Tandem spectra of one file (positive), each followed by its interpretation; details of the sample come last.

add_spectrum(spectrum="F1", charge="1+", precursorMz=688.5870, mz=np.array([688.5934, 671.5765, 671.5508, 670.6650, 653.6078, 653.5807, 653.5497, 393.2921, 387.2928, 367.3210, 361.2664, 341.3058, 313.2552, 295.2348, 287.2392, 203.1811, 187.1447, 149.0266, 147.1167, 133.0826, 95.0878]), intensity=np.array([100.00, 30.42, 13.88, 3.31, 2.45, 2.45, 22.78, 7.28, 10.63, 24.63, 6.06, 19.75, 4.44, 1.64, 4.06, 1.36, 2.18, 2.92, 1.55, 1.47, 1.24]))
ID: Level 4: C43H78NO5+. RT 8.2 min.

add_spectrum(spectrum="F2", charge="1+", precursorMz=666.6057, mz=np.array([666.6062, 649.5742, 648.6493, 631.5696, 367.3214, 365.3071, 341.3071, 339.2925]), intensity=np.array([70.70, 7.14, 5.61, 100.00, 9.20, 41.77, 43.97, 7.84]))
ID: The ion is C41H80NO5+. RT 8.5 min.

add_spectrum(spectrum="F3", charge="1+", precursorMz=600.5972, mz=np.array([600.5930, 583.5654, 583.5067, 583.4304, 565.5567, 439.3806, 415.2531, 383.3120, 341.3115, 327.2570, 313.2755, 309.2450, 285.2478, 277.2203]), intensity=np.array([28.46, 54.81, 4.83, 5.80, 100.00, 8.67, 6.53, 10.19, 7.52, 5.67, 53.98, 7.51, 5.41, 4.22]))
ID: Likely formula C37H74O4 ([M+NH4]+, ion C37H78NO4+). RT 8.9 min.

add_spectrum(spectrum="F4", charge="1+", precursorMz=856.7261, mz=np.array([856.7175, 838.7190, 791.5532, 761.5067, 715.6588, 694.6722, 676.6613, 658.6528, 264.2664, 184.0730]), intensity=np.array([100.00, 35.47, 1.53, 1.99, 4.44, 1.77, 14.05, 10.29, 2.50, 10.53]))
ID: Lipid HexCer 44:1;O3 (C50H97NO9, [M+H]+); chains and positions are not fixed. RT 8.7 min.

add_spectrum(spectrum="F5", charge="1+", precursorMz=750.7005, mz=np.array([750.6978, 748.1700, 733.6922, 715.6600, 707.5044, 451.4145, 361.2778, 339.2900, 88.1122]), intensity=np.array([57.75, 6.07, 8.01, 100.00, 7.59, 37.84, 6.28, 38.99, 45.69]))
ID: The ion is C47H92NO5+. RT 9.6 min.

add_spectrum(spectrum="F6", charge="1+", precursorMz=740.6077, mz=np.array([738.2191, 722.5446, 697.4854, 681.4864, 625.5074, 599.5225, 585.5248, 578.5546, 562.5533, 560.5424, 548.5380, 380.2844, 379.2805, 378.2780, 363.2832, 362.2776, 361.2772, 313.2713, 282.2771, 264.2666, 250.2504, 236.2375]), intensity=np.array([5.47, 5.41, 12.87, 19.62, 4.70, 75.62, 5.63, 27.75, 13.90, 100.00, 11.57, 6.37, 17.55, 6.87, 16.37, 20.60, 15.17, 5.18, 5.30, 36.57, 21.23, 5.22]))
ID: Head-group and chain ions give hexosylceramide: HexCer 18:1;O2/19:1, C43H81NO8, [M+H]+. RT 6.9 min.

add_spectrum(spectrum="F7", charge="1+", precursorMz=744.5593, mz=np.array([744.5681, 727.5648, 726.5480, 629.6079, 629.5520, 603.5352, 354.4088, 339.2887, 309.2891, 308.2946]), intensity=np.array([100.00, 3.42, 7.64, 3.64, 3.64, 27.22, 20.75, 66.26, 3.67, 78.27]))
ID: [M+H]+ of PE 36:2, C41H78NO8P (rule-based lipid annotation). RT 8.7 min.

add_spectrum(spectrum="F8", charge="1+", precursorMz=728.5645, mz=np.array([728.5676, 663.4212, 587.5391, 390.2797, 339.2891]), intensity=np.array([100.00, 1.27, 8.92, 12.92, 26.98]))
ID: Level 3: C41H78NO7P | [M+H]+ | PE O-36:3 or isomer. RT 9.1 min.

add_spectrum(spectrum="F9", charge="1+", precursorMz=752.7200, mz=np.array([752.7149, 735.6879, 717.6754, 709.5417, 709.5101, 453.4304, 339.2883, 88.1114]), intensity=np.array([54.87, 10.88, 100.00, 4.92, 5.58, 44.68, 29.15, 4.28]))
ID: Likely formula C47H90O5 ([M+NH4]+, ion C47H94NO5+). RT 10.0 min.

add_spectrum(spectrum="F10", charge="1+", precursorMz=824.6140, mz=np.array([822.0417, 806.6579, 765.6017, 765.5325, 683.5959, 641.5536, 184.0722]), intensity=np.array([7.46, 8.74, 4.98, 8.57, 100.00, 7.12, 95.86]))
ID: The ion is C47H87NO8P+. Likely class: Glycerophospholipids. RT 7.6 min.

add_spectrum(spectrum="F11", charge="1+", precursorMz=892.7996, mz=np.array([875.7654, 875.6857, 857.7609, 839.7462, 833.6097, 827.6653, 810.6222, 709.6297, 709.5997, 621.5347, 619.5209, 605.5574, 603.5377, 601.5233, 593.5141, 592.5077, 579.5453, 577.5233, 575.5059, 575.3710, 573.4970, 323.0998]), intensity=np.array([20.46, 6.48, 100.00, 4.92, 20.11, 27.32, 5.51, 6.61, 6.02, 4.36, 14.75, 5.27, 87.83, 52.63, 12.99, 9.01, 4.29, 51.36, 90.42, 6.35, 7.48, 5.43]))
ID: The ion is C55H106NO7+. RT 9.5 min.

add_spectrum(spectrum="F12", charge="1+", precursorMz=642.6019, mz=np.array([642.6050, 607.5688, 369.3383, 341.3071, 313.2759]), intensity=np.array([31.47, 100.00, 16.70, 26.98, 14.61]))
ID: The ion is C39H80NO5+. Likely class: Glycerolipids. RT 8.8 min.

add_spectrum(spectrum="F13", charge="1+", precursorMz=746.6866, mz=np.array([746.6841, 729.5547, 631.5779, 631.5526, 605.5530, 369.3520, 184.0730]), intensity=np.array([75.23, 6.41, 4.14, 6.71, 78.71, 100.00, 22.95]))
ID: The ion is best explained as C51H88NO2+. RT 11.1 min.

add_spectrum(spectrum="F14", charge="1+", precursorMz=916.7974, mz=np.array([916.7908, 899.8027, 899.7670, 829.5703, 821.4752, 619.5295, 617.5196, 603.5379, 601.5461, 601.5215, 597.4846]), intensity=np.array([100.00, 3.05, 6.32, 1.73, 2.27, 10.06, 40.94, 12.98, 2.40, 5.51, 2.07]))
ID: The ion is C57H106NO7+. RT 9.6 min.

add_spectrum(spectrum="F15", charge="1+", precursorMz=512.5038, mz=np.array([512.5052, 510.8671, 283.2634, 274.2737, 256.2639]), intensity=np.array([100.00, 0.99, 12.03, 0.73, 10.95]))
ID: The ion is C32H66NO3+. RT 7.6 min.

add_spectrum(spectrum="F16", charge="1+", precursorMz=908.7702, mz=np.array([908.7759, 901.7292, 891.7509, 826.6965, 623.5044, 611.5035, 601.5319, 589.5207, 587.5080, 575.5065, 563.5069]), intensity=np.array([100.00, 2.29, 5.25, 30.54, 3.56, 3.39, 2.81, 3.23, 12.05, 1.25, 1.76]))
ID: The ion is C58H102NO6+. Likely class: Glycerolipids. RT 10.1 min.

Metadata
Run type: pooled QC
Study: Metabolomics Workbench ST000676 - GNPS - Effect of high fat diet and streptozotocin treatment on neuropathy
